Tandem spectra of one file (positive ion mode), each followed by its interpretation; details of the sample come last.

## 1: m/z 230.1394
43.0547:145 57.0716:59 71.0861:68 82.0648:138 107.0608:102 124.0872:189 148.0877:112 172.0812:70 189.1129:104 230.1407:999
Composition C12H16N5+; not identified further. Observed at 34.8 min.
Assigned peaks: 230.1407: C12H16N5+ (precursor) | 189.1129: C10H13N4+ | 124.0872: C6H10N3+ | 107.0608: C6H7N2+ | 82.0648: C5H8N+ | 71.0861: C5H11+ | 43.0547: C3H7+

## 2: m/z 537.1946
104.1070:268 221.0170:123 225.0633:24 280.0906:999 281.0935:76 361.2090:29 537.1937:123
Composition C16H40N2NaO12P2+; not identified further. Class: Glycerophospholipids. Observed at 35.1 min.
Assigned peaks: 537.1937: C16H40N2NaO12P2+ (precursor) | 280.0906: C8H20NNaO6P+ | 104.1070: C5H14NO+

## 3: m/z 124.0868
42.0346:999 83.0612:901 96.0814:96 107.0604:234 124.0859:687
Composition C6H10N3+; not identified further. Observed at 37.5 min.
Assigned peaks: 124.0859: C6H10N3+ (precursor) | 107.0604: C6H7N2+ | 42.0346: C2H4N+

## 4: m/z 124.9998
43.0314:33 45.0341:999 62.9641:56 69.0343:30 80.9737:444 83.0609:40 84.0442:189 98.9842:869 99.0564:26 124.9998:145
Composition C2H6O4P+; not identified further. May be an in-source fragment. Observed at 35.0 min.
Assigned peaks: 124.9998: C2H6O4P+ (precursor) | 98.9842: H4O4P+ | 80.9737: H2O3P+ | 45.0341: C2H5O+

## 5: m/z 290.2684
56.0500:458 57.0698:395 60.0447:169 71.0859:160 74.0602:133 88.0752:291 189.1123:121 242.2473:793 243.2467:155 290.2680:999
Composition C16H36NO3+; not identified further. Class: Organonitrogen compounds. Observed at 36.8 min.
Candidates for C16H35NO3 [M+H]+, with the chance of each: N,N-bis(2-hydroxyethyl)dodecan-1-amine oxide, CCCCCCCCCCCC[N+]([O-])(CCO)CCO: 0.52 | not listed: 0.48
Assigned peaks: 290.2680: C16H36NO3+ (precursor) | 242.2473: C15H32NO+ | 88.0752: C4H10NO+ | 74.0602: C3H8NO+ | 71.0859: C5H11+ | 60.0447: C2H6NO+ | 57.0698: C4H9+ | 56.0500: C3H6N+

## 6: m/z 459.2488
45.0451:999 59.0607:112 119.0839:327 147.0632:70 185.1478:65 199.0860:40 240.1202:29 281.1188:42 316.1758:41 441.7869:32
Unassigned. Observed at 36.9 min.

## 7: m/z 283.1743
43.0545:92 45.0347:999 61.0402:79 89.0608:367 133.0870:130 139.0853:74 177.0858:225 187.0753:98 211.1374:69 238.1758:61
No confident match or formula. Observed at 37.6 min.

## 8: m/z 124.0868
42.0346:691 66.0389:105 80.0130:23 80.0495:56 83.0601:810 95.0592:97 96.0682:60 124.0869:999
Composition C6H10N3+; not identified further. Observed at 36.4 min.
Assigned peaks: 124.0869: C6H10N3+ (precursor) | 95.0592: C5H7N2+ | 83.0601: C4H7N2+ | 80.0495: C5H6N+ | 42.0346: C2H4N+

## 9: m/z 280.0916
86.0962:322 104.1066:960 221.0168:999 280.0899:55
Glycero-3-phosphocholine, C[N+](C)(C)CCOP(=O)([O-])OCC(O)CO; C8H20NO6P, [M+Na]+. No standard was run. Class: Glycerophospholipids. Observed at 34.9 min.
Candidates for C8H20NO6P [M+Na]+, with the chance of each: Glycero-3-phosphocholine, C[N+](C)(C)CCOP(=O)([O-])OCC(O)CO: 0.98 | not listed: 0.02
Assigned peaks: 280.0899: C8H20NNaO6P+ (precursor) | 221.0168: C5H11NaO6P+ | 104.1066: C5H14NO+ choline | 86.0962: C5H12N+

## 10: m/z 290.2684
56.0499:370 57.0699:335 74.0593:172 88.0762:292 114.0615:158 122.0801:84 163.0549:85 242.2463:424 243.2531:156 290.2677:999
Composition C16H36NO3+; not identified further. Observed at 35.7 min.
Candidates for C16H35NO3 [M+H]+, with the chance of each: N,N-bis(2-hydroxyethyl)dodecan-1-amine oxide, CCCCCCCCCCCC[N+]([O-])(CCO)CCO: 0.52 | not listed: 0.48
Assigned peaks: 290.2677: C16H36NO3+ (precursor) | 242.2463: C15H32NO+ | 122.0801: C4H12NO3+ | 88.0762: C4H10NO+ | 74.0593: C3H8NO+ | 57.0699: C4H9+ | 56.0499: C3H6N+

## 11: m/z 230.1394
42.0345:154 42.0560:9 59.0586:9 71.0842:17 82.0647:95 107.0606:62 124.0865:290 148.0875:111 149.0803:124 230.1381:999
Composition C12H16N5+; not identified further. Class: Diazines. Observed at 37.0 min.
Assigned peaks: 230.1381: C12H16N5+ (precursor) | 148.0875: C8H10N3+ | 124.0865: C6H10N3+ | 107.0606: C6H7N2+ | 82.0647: C5H8N+ | 42.0345: C2H4N+

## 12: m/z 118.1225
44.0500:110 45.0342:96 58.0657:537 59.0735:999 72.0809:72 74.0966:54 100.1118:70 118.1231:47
Composition C6H16NO+; not identified further. Class: Organonitrogen compounds. Observed at 37.2 min.
Assigned peaks: 118.1231: C6H16NO+ (precursor) | 100.1118: C6H14N+ | 74.0966: C4H12N+ | 72.0809: C4H10N+ | 58.0657: C3H8N+ | 45.0342: C2H5O+ | 44.0500: C2H6N+

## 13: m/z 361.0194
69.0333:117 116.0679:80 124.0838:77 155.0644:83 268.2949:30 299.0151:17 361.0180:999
Not annotated. Observed at 35.5 min.

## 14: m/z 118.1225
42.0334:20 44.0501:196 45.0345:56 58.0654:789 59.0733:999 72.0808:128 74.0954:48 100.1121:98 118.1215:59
Composition C6H16NO+; not identified further. Observed at 37.9 min.
Assigned peaks: 118.1215: C6H16NO+ (precursor) | 100.1121: C6H14N+ | 74.0954: C4H12N+ | 72.0808: C4H10N+ | 58.0654: C3H8N+ | 44.0501: C2H6N+

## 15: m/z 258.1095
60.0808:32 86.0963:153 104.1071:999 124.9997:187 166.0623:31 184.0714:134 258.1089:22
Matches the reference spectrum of Glycero-3-phosphocholine. Formula C8H20NO6P, ion [M+H]+, structure C[N+](C)(C)CCOP(=O)([O-])OCC(O)CO. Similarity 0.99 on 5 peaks. Observed at 34.9 min.
Assigned peaks: 258.1089: C8H21NO6P+ (precursor) | 124.9997: C2H6O4P+ | 104.1071: C5H14NO+ | 86.0963: C5H12N+ | 60.0808: C3H10N+

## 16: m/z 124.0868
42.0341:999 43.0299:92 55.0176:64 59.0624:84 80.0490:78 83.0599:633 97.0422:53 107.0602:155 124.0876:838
Composition C6H10N3+; not identified further. Observed at 35.3 min.
Assigned peaks: 124.0876: C6H10N3+ (precursor) | 107.0602: C6H7N2+ | 83.0599: C4H7N2+ | 80.0490: C5H6N+ | 42.0341: C2H4N+

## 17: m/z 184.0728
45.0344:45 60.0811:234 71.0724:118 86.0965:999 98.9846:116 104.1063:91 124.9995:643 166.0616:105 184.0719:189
Composition C5H15NO4P+; not identified further. Observed at 35.0 min.
Assigned peaks: 184.0719: C5H15NO4P+ (precursor) | 166.0616: C5H13NO3P+ | 124.9995: C2H6O4P+ | 104.1063: C5H14NO+ | 98.9846: H4O4P+ | 86.0965: C5H12N+ | 60.0811: C3H10N+

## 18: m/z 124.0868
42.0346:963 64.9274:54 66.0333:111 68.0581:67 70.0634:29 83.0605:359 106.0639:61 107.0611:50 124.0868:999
Composition C6H10N3+; not identified further. Observed at 37.0 min.
Assigned peaks: 124.0868: C6H10N3+ (precursor) | 107.0611: C6H7N2+ | 83.0605: C4H7N2+ | 66.0333: C4H4N+ | 42.0346: C2H4N+

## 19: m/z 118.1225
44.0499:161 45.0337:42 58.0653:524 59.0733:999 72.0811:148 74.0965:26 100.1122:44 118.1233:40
Composition C6H16NO+; not identified further. Class: Organonitrogen compounds. Observed at 35.4 min.
Assigned peaks: 118.1233: C6H16NO+ (precursor) | 100.1122: C6H14N+ | 72.0811: C4H10N+ | 58.0653: C3H8N+ | 45.0337: C2H5O+ | 44.0499: C2H6N+

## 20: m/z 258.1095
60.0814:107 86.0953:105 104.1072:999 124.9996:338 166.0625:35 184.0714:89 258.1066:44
Putatively Glycero-3-phosphocholine (C8H20NO6P, [M+H]+): C[N+](C)(C)CCOP(=O)([O-])OCC(O)CO. (Glycerophospholipids). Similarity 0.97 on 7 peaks. Observed at 35.4 min.
Assigned peaks: 258.1066: C8H21NO6P+ (precursor) | 166.0625: C5H13NO3P+ | 124.9996: C2H6O4P+ | 104.1072: C5H14NO+ | 86.0953: C5H12N+ | 60.0814: C3H10N+

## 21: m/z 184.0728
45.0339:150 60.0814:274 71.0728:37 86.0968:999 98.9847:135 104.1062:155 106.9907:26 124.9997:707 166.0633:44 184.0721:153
Composition C5H15NO4P+; not identified further. Observed at 35.0 min.
Assigned peaks: 184.0721: C5H15NO4P+ (precursor) | 166.0633: C5H13NO3P+ | 124.9997: C2H6O4P+ | 104.1062: C5H14NO+ | 98.9847: H4O4P+ | 86.0968: C5H12N+ | 60.0814: C3H10N+ | 45.0339: C2H5O+

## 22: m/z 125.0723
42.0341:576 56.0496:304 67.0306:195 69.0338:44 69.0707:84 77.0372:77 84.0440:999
Composition C6H9N2O+; not identified further. Observed at 37.8 min.
Assigned peaks: 84.0440: C4H6NO+ | 56.0496: C3H6N+ | 42.0341: C2H4N+

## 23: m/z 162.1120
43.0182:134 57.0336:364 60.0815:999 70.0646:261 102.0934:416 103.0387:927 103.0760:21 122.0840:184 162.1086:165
Composition C7H16NO3+; not identified further. Observed at 37.2 min.
Assigned peaks: 103.0387: C4H7O3+ | 70.0646: C4H8N+ | 60.0815: C3H10N+ | 57.0336: C3H5O+ | 43.0182: C2H3O+

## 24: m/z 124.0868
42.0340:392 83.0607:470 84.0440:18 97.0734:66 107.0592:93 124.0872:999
Composition C6H10N3+; not identified further. Observed at 35.9 min.
Assigned peaks: 124.0872: C6H10N3+ (precursor) | 107.0592: C6H7N2+ | 83.0607: C4H7N2+ | 42.0340: C2H4N+

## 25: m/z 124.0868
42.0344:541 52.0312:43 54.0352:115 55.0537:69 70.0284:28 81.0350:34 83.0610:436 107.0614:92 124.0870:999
Composition C6H10N3+; not identified further. Observed at 36.9 min.
Assigned peaks: 124.0870: C6H10N3+ (precursor) | 83.0610: C4H7N2+ | 55.0537: C4H7+ | 42.0344: C2H4N+

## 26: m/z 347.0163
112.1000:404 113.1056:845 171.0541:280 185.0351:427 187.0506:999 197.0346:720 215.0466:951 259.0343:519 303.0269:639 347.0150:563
No annotation. Observed at 37.4 min.

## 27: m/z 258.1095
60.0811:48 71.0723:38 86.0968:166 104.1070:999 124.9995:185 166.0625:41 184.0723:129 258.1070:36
No confident match or formula. Observed at 35.4 min.

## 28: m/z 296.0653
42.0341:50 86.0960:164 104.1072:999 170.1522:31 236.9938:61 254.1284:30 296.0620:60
Glycero-3-phosphocholine, C[N+](C)(C)CCOP(=O)([O-])OCC(O)CO; C8H20NO6P, [M+K]+. No standard was run. Class: Glycerophospholipids. Observed at 35.0 min.
Candidates for C8H20NO6P [M+K]+, with the chance of each: Glycero-3-phosphocholine, C[N+](C)(C)CCOP(=O)([O-])OCC(O)CO: 0.94 | not listed: 0.06
Assigned peaks: 296.0620: C8H20KNO6P+ (precursor) | 104.1072: C5H14NO+ choline | 86.0960: C5H12N+ | 42.0341: C2H4N+

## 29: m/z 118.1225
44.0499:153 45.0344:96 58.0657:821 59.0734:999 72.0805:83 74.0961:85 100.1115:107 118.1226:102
Composition C6H16NO+; not identified further. Class: Organonitrogen compounds. Observed at 36.0 min.
Assigned peaks: 118.1226: C6H16NO+ (precursor) | 100.1115: C6H14N+ | 74.0961: C4H12N+ | 72.0805: C4H10N+ | 58.0657: C3H8N+ | 45.0344: C2H5O+ | 44.0499: C2H6N+

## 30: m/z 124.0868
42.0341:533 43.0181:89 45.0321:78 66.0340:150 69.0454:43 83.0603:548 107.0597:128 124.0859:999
Composition C6H10N3+; not identified further. Observed at 35.3 min.
Assigned peaks: 124.0859: C6H10N3+ (precursor) | 107.0597: C6H7N2+ | 83.0603: C4H7N2+ | 69.0454: C3H5N2+ | 66.0340: C4H4N+ | 42.0341: C2H4N+

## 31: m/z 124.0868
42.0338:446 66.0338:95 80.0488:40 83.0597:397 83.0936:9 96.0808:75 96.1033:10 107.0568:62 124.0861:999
Composition C6H10N3+; not identified further. Observed at 36.4 min.
Assigned peaks: 124.0861: C6H10N3+ (precursor) | 83.0597: C4H7N2+ | 80.0488: C5H6N+ | 66.0338: C4H4N+ | 42.0338: C2H4N+

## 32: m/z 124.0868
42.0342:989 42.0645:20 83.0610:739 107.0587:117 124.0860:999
Composition C6H10N3+; not identified further. Observed at 37.5 min.
Assigned peaks: 124.0860: C6H10N3+ (precursor) | 83.0610: C4H7N2+ | 42.0342: C2H4N+

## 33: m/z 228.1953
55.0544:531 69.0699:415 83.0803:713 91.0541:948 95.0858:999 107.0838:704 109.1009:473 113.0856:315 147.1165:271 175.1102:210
Composition C13H26NO2+; not identified further. Observed at 37.8 min.
Assigned peaks: 147.1165: C11H15+ | 109.1009: C8H13+ | 95.0858: C7H11+ | 91.0541: C7H7+ | 69.0699: C5H9+ | 55.0544: C4H7+

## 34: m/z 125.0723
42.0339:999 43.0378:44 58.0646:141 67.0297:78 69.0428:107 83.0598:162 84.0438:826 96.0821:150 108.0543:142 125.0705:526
Composition C6H9N2O+; not identified further. Observed at 37.3 min.
Assigned peaks: 125.0705: C6H9N2O+ (precursor) | 84.0438: C4H6NO+ | 83.0598: C4H7N2+ | 67.0297: C3H3N2+ | 58.0646: C3H8N+ | 42.0339: C2H4N+

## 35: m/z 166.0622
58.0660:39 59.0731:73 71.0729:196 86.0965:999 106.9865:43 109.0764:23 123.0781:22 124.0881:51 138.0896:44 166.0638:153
Composition C5H13NO3P+; not identified further. This ion alone may not settle the call. Observed at 35.1 min.
Assigned peaks: 166.0638: C5H13NO3P+ (precursor) | 86.0965: C5H12N+

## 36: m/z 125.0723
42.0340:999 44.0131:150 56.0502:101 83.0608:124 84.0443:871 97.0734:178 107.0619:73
Composition C6H9N2O+; not identified further. Observed at 37.8 min.
Assigned peaks: 84.0443: C4H6NO+ | 83.0608: C4H7N2+ | 56.0502: C3H6N+ | 44.0131: CH2NO+ | 42.0340: C2H4N+

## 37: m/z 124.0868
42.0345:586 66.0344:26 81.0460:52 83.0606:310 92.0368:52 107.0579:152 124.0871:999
Composition C6H10N3+; not identified further. Observed at 35.8 min.
Assigned peaks: 124.0871: C6H10N3+ (precursor) | 83.0606: C4H7N2+ | 66.0344: C4H4N+ | 42.0345: C2H4N+

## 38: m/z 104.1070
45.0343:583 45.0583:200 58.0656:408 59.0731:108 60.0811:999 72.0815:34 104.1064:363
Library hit: Choline; C5H14NO; [M]+; C[N+](C)(C)CCO. (Organonitrogen compounds). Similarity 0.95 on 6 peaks. Observed at 35.0 min.
Assigned peaks: 104.1064: C5H14NO+ (precursor) | 60.0811: C3H10N+ protonated trimethylamine | 58.0656: C3H8N+ dimethyliminium | 45.0343: C2H5O+

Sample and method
Organism or sample type: Homo sapiens
Mass spectrometer: 6545 Q-TOF LC/MS
This injection: dose: 2 uL injection
Dataset: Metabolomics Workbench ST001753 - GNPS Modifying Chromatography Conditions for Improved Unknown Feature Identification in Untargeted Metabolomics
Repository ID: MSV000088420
